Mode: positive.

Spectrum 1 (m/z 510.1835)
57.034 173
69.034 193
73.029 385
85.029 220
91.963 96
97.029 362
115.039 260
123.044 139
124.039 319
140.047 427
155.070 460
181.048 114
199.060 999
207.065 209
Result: The ion is C20H32NO14+. (p = 1.00). Elutes at 0.7 min.
Peak assignments: 57.034 C3H5O+; 69.034 C4H5O+; 73.029 C3H5O2+; 85.029 C4H5O2+; 97.029 C5H5O2+; 115.039 C5H7O3+; 123.044 C7H7O2+; 140.047 C7H8O3+•; 155.070 C8H11O3+; 199.060 C9H11O5+; 207.065 C11H11O4+

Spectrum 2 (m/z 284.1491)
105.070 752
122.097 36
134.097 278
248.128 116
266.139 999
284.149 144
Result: C14H22NO5+; most likely C14H21NO5 as [M+H]+. No structure assigned. (p = 0.98). Elutes at 0.7 min.
Possible structures for C14H21NO5 [M+H]+ (probability): 3,4,5,6-tetrahydroxy-2-(2-phenylethylamino)hexanal, O=CC(NCCc1ccccc1)C(O)C(O)C(O)CO, p=0.14; OCC1OC(O)(CNCCc2ccccc2)C(O)C1O (in silico), p=0.05; OC1COC(O)(CNCCc2ccccc2)C(O)C1O (in silico), p=0.05; OCC1(O)OC(CNCCc2ccccc2)C(O)C1O, p=0.03; other, p=0.73
Peak assignments: 105.070 C8H9+; 134.097 C9H12N+; 248.128 C14H18NO3+ (2 H2O lost); 266.139 C14H20NO4+ (H2O lost); 284.149 C14H22NO5+ (precursor)

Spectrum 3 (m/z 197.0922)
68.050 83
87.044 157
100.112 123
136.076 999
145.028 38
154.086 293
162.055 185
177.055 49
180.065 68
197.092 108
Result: C9H13N2O3+; most likely C9H12N2O3 as [M+H]+. No structure assigned. (p = 0.91). Elutes at 0.7 min.
Possible structures for C9H12N2O3 [M+H]+ (probability): NC(=O)c1ccn(CCCC(=O)O)c1 (in silico), p=0.10; NC(=O)c1cccn1CCCC(=O)O (in silico), p=0.04; other, p=0.86
Peak assignments: 68.050 C4H6N+; 87.044 C4H7O2+; 136.076 C8H10NO+ (CH3NO2 lost); 154.086 C8H12NO2+ (HNCO lost); 162.055 C9H8NO2+ (H2O + NH3 lost); 180.065 C9H10NO3+ (NH3 lost); 197.092 C9H13N2O3+ (precursor)

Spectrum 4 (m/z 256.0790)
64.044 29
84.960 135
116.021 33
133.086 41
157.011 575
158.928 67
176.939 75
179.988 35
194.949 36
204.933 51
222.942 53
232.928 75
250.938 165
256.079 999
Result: C9H15NNaO6+; most likely C9H15NO6 as [M+Na]+. No structure assigned. (p = 0.95). Elutes at 0.8 min.
Possible structures for C9H15NO6 [M+Na]+ (probability): CC(C)C(NC(=O)C(O)CC(=O)O)C(=O)O, p=0.46; 2-(2-amino-3-methylbutanoyl)oxybutanedioic acid, CC(C)C(N)C(=O)OC(CC(=O)O)C(=O)O, p=0.08; CC(C)C(NC(=O)CC(O)C(=O)O)C(=O)O, p=0.06; 2-[[2-(carboxymethoxy)acetyl]amino]-3-methylbutanoic acid, CC(C)C(NC(=O)COCC(=O)O)C(=O)O (in silico), p=0.06; other, p=0.34
Peak assignments: 133.086 C6H13O3+; 157.011 C4H6NaO5+ (C5H9NO lost); 256.079 C9H15NNaO6+ (precursor)

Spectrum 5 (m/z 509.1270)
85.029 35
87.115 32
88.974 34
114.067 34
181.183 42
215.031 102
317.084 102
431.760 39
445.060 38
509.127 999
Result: The ion is C21H26NaO13+. (p = 0.93). Elutes at 0.9 min.
Possible structures for C21H26O13 [M+Na]+ (probability): Fabiatrin, COc1cc2ccc(=O)oc2cc1OC1OC(COC2OCC(O)C(O)C2O)C(O)C(O)C1O, p=0.10; Cc1cc(=O)c2c(O)cc(OC3OC(COC4OCC(O)C(O)C4O)C(O)C(O)C3O)cc2o1, p=0.04; other, p=0.86
Peak assignments: 85.029 C4H5O2+; 215.031 C10H8NaO4+; 317.084 C11H18NaO9+; 509.127 C21H26NaO13+ (precursor)

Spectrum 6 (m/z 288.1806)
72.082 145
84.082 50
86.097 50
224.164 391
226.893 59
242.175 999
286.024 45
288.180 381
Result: C14H26NO5+; most likely C14H25NO5 as [M+H]+. No structure assigned. (p = 0.96). Elutes at 1.0 min.
Peak assignments: 72.082 C4H10N+; 84.082 C5H10N+; 86.097 C5H12N+; 224.164 C13H22NO2+ (CH2O2 + H2O lost); 242.175 C13H24NO3+ (CH2O2 lost); 288.180 C14H26NO5+ (precursor)

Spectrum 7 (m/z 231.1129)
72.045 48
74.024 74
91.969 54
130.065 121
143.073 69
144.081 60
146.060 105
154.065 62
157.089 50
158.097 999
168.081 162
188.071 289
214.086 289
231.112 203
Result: C13H14N2O2, seen as [M+H]+. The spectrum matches Tetrahydroharman-3-carboxylic acid, CC1NC(C(=O)O)Cc2c1[nH]c1ccccc21 (MSI level 2). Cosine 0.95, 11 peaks. Elutes at 1.1 min.
Peak assignments: 74.024 C2H4NO2+; 130.065 C9H8N+ indolylmethyl (quinolinium); 144.081 C10H10N+ (C3H5NO2 lost); 146.060 C9H8NO+ (C4H7NO lost); 154.065 C11H8N+ (C2H7NO2 lost); 158.097 C11H12N+ (C2H3NO2 lost); 168.081 C12H10N+ (CH5NO2 lost); 188.071 C11H10NO2+ (C2H5N lost); 214.086 C13H12NO2+ (NH3 lost); 231.112 C13H15N2O2+ (precursor)

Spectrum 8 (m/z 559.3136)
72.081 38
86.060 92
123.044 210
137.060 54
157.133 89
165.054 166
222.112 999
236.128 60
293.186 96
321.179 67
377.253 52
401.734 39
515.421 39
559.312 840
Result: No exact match. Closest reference: Kukoamine A, O=C(CCc1ccc(O)c(O)c1)NCCCNCCCCNCCCNC(=O)CCc1ccc(O)c(O)c1 ([M+H]+ 531.3177), shifted by +27.9949 (+CO). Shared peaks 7, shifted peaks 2. Ion C29H43N4O7+, neutral C29H42N4O7. The scaffold is a hypothesis. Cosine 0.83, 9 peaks. Elutes at 1.1 min.
Peak assignments: 72.081 C4H10N+; 86.060 C4H8NO+; 123.044 C7H7O2+; 137.060 C8H9O2+; 157.133 C8H17N2O+; 165.054 C9H9O3+; 222.112 C12H16NO3+; 293.186 C16H25N2O3+; 559.312 C29H43N4O7+ (precursor)

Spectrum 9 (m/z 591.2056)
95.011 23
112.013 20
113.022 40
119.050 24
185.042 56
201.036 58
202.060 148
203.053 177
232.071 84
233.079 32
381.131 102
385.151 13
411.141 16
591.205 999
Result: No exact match. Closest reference: a known compound, COc1ccc(C(OC2OC(CO)C(O)C(O)C2O)C(CO)Oc2ccc(C=CCO)cc2OC)cc1O ([M+Na]+ 561.1942), shifted by +30.0106 (+CH2O). 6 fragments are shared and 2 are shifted. Likely C27H36O13, observed as [M+Na]+. The link is tentative. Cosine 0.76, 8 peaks. Elutes at 1.2 min.
Peak assignments: 113.022 C3H6NaO3+; 119.050 C8H7O+; 185.042 C6H10NaO5+; 201.036 C6H10NaO6+; 202.060 C10H11NaO3+•; 203.053 C6H12NaO6+; 232.071 C11H13NaO4+•; 381.131 C20H22NaO6+; 411.141 C21H24NaO7+; 591.205 C27H36NaO13+ (precursor)

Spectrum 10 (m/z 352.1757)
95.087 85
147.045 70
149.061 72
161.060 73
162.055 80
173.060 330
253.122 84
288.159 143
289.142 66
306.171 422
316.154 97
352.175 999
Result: C18H26NO6+; most likely C18H25NO6 as [M+H]+. No structure assigned. (p = 0.85). Elutes at 1.2 min.
Possible structures for C18H25NO6 [M+H]+ (probability): O=C(O)CCCCCCCC1NC(C(=O)O)Cc2cc(O)c(O)cc21 (in silico), p=0.15; other, p=0.85
Peak assignments: 95.087 C7H11+; 147.045 C9H7O2+; 149.061 C9H9O2+; 161.060 C10H9O2+; 162.055 C9H8NO2+; 173.060 C11H9O2+; 253.122 C17H17O2+ (CH9NO4 lost); 288.159 C17H22NO3+ (CH2O2 + H2O lost); 306.171 C17H24NO4+ (CH2O2 lost); 316.154 C18H22NO4+ (2 H2O lost); 352.175 C18H26NO6+ (precursor)

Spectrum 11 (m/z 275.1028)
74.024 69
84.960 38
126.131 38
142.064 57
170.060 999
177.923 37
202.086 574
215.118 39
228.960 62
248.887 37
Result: C14H15N2O4+; most likely C14H14N2O4 as [M+H]+. No structure assigned. (p = 0.97). Elutes at 1.3 min.
Possible structures for C14H14N2O4 [M+H]+ (probability): COC(=O)C1NC(C(=O)O)Cc2c1[nH]c1ccccc21 (in silico), p=0.19; other, p=0.81
Peak assignments: 74.024 C2H4NO2+; 142.064 C10H8N+; 170.060 C11H8NO+; 202.086 C12H12NO2+ (C2H3NO2 lost)

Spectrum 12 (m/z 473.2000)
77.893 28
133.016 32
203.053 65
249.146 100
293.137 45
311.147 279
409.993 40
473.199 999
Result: C20H34NaO11+; most likely C20H34O11 as [M+Na]+. No structure assigned. (p = 0.96). Elutes at 1.5 min.
Possible structures for C20H34O11 [M+Na]+ (probability): CC(CC=CCC(C)C(CC(=O)O)OC1OC(CO)C(O)C(O)C1O)C(O)CC(=O)O, p=0.10; other, p=0.90
Peak assignments: 203.053 C6H12NaO6+; 249.146 C13H22NaO3+; 293.137 C14H22NaO5+; 311.147 C14H24NaO6+; 473.199 C20H34NaO11+ (precursor)

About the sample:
Sample origin: Solanum tuberosum
Acquired on: Orbitrap
Study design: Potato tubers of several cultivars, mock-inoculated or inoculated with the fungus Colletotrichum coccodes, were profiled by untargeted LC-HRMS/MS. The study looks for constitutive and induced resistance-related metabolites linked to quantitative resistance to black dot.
Material: tuber skin (periderm)
Extract: methanol with 1% acetic acid
Tags: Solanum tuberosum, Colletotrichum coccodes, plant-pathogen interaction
